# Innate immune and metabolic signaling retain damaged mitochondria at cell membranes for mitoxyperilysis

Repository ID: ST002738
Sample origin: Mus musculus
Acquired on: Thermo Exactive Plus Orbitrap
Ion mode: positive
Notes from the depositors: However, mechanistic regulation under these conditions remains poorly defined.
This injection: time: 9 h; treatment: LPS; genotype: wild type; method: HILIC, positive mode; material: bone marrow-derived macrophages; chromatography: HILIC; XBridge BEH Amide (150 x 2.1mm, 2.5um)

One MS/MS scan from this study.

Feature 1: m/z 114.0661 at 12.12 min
large (30-100%)	114.0662 [precursor]
medium (5-30%)	86.0712 [C3H8N3+ loss of CO]
small (0-5%)	72.0444 [C3H6NO+ loss of CH2N2]
Which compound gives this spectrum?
Composition C4H8N3O+; not identified further.
